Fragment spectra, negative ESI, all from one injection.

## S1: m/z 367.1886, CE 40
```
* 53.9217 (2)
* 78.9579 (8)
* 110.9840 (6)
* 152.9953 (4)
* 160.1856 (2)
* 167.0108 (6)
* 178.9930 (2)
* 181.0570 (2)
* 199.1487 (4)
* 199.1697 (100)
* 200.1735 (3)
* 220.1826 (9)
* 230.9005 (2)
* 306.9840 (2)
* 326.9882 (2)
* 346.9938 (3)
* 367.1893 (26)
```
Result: Likely formula C16H33O7P ([M-H]-, ion C16H32O7P-). Retention 8.1 min.
Structure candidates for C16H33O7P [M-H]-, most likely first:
CCCCCCCCCCCC(=O)OCC(O)COP(=O)(O)OC (in silico), p=0.14
(2-methoxy-3-phosphonooxypropyl) dodecanoate, CCCCCCCCCCCC(=O)OCC(COP(=O)(O)O)OC, p=0.08
CCCCCCCCCCCC(=O)OC(CO)COP(=O)(O)OC (in silico), p=0.05
something else, p=0.73
Peak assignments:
78.9579 = O3P-
110.9840 = CH4O4P-
167.0108 = C4H8O5P-
199.1487 = C15H19-
199.1697 = C12H23O2-
367.1893 = precursor

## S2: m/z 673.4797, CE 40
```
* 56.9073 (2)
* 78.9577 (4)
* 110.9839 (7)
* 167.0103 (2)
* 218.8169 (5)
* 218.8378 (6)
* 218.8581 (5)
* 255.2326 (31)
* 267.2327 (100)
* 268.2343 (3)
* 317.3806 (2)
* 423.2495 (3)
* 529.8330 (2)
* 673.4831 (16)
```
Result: Likely formula C37H71O8P ([M-H]-, ion C37H70O8P-). Likely class: Glycerophospholipids. Retention 8.2 min.
Structure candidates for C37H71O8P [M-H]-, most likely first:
CCCCCCCC=CCCCCCCCC(=O)OC(COC(=O)CCCCCCCCCCCCCCC)COP(=O)(O)OC, p=0.16
something else, p=0.84
Peak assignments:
110.9839 = CH4O4P-
255.2326 = C16H31O2-
267.2327 = C17H31O2-
673.4831 = precursor

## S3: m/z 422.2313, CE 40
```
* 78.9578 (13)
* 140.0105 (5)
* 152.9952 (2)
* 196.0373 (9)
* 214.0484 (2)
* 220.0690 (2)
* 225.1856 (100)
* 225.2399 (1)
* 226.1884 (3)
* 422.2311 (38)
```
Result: lysophosphatidylethanolamine; LPE 14:1; C19H38NO7P; [M-H]-. Retention 8.0 min.
Peak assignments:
78.9578 = O3P-
140.0105 = C2H7NO4P-
196.0373 = C5H11NO5P-
225.1856 = C14H25O2-
422.2311 = precursor

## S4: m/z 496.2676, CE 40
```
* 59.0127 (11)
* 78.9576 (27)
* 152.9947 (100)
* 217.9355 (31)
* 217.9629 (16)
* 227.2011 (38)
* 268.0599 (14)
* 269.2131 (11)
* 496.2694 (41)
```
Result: Ion formula C22H43NO9P-; adduct and structure open. Likely class: Glycerophospholipids. Retention 8.2 min.
Peak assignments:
59.0127 = C2H3O2-
78.9576 = O3P-
152.9947 = C3H6O5P-
227.2011 = C14H27O2-
269.2131 = C16H29O3-
496.2694 = precursor

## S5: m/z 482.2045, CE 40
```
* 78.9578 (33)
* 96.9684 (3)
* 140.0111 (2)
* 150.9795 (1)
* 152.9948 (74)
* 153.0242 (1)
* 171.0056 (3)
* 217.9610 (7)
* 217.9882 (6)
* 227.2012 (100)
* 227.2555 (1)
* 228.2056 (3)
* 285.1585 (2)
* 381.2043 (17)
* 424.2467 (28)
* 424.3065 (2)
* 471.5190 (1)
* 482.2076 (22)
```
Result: No annotation. Retention 8.2 min.

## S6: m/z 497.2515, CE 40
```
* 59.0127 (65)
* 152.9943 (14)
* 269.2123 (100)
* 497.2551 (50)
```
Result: Ion formula C22H42O10P-; adduct and structure open. Likely class: Glycerophospholipids. Retention 8.0 min.
Peak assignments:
59.0127 = C2H3O2-
152.9943 = C3H6O5P-
269.2123 = C16H29O3-
497.2551 = precursor

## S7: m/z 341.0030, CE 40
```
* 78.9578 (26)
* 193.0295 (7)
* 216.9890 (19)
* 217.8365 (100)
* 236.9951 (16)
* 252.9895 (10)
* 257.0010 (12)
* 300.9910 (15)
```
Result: No confident match or formula. Retention 8.0 min.

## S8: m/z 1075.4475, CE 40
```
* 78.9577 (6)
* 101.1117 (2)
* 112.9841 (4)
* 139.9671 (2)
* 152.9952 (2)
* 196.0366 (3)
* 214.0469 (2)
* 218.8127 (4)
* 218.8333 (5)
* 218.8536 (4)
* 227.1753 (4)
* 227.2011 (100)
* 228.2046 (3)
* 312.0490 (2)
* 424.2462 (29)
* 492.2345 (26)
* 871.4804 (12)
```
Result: Not annotated. Retention 8.3 min.

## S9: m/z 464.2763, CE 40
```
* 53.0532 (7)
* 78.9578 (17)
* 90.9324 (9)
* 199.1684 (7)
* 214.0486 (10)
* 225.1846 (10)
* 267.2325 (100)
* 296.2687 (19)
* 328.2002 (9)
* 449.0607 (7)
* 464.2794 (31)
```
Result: Likely formula C22H44NO7P ([M-H]-, ion C22H43NO7P-). Likely class: Glycerophospholipids. Retention 8.0 min.
Peak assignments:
78.9578 = O3P-
199.1684 = C12H23O2-
225.1846 = C14H25O2-
267.2325 = C17H31O2-
464.2794 = precursor

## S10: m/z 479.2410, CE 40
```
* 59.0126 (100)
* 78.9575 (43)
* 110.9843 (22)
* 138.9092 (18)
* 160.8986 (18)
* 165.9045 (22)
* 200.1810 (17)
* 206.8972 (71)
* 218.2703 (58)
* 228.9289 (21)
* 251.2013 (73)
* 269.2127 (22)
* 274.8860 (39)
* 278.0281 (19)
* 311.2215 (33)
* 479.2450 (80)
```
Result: Ion formula C22H40O9P-; adduct and structure open. Another ion of the same compound would help confirm this. Retention 8.0 min.
Peak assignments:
59.0126 = C2H3O2-
78.9575 = O3P-
110.9843 = CH4O4P-
251.2013 = C16H27O2-
269.2127 = C16H29O3-
311.2215 = C18H31O4-
479.2450 = precursor

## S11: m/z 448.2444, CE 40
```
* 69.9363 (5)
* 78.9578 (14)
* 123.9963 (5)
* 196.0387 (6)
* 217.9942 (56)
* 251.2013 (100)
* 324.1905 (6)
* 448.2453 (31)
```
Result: Fragments are those of a lysophosphatidylethanolamine. Mass fits LPE 16:2, C21H40NO7P, as [M-H]-. The chain is known only by its carbons and double bonds. Retention 8.2 min.
Peak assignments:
78.9578 = O3P-
251.2013 = C16H27O2-
324.1905 = C14H31NO5P-
448.2453 = precursor

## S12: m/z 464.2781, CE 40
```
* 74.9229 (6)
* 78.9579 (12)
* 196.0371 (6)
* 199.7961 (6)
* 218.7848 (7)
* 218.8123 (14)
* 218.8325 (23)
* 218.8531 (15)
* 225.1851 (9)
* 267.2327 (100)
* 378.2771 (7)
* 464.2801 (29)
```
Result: Level 3: LPE 17:1 | C22H44NO7P | [M-H]-. Retention 8.3 min.
Peak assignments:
78.9579 = O3P-
196.0371 = C5H11NO5P-
225.1851 = C14H25O2-
267.2327 = C17H31O2-
378.2771 = C19H41NO4P- (C3H2O3 lost)
464.2801 = precursor

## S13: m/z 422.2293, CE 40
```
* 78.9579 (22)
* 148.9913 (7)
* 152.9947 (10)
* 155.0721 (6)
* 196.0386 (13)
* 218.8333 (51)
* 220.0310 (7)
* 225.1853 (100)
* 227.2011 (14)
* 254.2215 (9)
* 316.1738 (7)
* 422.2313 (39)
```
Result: LPE 14:1, C19H38NO7P, [M-H]-; lysophosphatidylethanolamine by its class-specific fragments. Double-bond position and branching are not determined. Retention 8.3 min.
Peak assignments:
78.9579 = O3P-
152.9947 = C3H6O5P-
155.0721 = C8H11O3-
225.1853 = C14H25O2-
227.2011 = C14H27O2-
422.2313 = precursor

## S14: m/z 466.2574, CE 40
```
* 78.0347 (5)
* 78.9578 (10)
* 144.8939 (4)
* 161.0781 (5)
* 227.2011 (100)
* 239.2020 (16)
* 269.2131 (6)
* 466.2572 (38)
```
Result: Likely formula C21H42NO8P ([M-H]-, ion C21H41NO8P-). Likely class: Glycerophospholipids. Retention 8.3 min.
Peak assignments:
78.0347 = C5H4N-
78.9578 = O3P-
227.2011 = C14H27O2-
239.2020 = C15H27O2-
269.2131 = C16H29O3-
466.2572 = precursor

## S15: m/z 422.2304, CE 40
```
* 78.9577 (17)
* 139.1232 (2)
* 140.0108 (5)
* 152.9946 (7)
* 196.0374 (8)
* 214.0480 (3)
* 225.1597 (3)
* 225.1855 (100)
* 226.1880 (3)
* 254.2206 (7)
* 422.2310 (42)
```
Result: Fragments are those of a lysophosphatidylethanolamine. Mass fits LPE 14:1, C19H38NO7P, as [M-H]-. Retention 8.1 min.
Peak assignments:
78.9577 = O3P-
140.0108 = C2H7NO4P-
152.9946 = C3H6O5P-
196.0374 = C5H11NO5P-
225.1855 = C14H25O2-
422.2310 = precursor

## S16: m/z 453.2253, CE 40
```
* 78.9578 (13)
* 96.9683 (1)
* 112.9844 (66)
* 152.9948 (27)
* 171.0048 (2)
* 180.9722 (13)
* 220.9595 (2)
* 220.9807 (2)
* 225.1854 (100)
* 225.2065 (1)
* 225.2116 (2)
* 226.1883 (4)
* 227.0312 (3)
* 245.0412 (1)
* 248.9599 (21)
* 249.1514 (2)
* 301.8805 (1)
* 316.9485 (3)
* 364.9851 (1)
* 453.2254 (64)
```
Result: Lipid LPG 14:1 (C20H39O9P, [M-H]-); chains and positions are not fixed. Retention 8.1 min.
Peak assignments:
78.9578 = O3P-
152.9948 = C3H6O5P-
225.1854 = C14H25O2-
453.2254 = precursor

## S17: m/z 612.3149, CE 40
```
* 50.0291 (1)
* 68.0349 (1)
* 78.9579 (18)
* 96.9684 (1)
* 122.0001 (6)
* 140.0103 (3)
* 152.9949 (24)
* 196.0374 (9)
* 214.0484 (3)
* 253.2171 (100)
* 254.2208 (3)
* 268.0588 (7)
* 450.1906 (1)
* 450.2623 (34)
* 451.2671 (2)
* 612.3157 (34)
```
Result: Likely formula C27H52NO12P ([M-H]-, ion C27H51NO12P-). Likely class: Glycerophospholipids. Retention 8.3 min.
Structure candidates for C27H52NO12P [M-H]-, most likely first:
CCCCCCC=CCCCCCCCC(=O)OCC(O)COP(=O)(O)OCCNCC1(O)OCC(O)C(O)C1O (in silico), p=0.18
CCCCCCC=CCCCCCCCC(=O)OC(COC1OC(CO)C(O)C(O)C1O)COP(=O)(O)OCCN (in silico), p=0.03
something else, p=0.79
Peak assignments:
78.9579 = O3P-
122.0001 = C2H5NO3P-
152.9949 = C3H6O5P-
196.0374 = C5H11NO5P-
253.2171 = C16H29O2-
450.2623 = C21H41NO7P-
612.3157 = precursor

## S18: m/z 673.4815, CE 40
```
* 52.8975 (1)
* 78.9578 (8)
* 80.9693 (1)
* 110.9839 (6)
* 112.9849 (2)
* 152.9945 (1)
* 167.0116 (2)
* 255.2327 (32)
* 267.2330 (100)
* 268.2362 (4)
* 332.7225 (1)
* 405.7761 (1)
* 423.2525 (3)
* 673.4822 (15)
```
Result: Likely formula C37H71O8P ([M-H]-, ion C37H70O8P-). Likely class: Glycerophospholipids. Retention 8.0 min.
Structure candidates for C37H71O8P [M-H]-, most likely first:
CCCCCCCC=CCCCCCCCC(=O)OC(COC(=O)CCCCCCCCCCCCCCC)COP(=O)(O)OC, p=0.16
something else, p=0.84
Peak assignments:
78.9578 = O3P-
110.9839 = CH4O4P-
255.2327 = C16H31O2-
267.2330 = C17H31O2-
673.4822 = precursor

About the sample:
Organism or sample type: Edwardsiella tarda
Acquired on: Agilent 6470A
This injection: strain: ATCC 15947; medium: M9 minimal medium; time: 5 h; material: Bacterial cells; treatment: exogenous L-arginine; chromatography: Normal phase; Agilent ZORBAX Eclipse Plus C18 (100 x 2.1 mm, 3.5 µm)
Dataset: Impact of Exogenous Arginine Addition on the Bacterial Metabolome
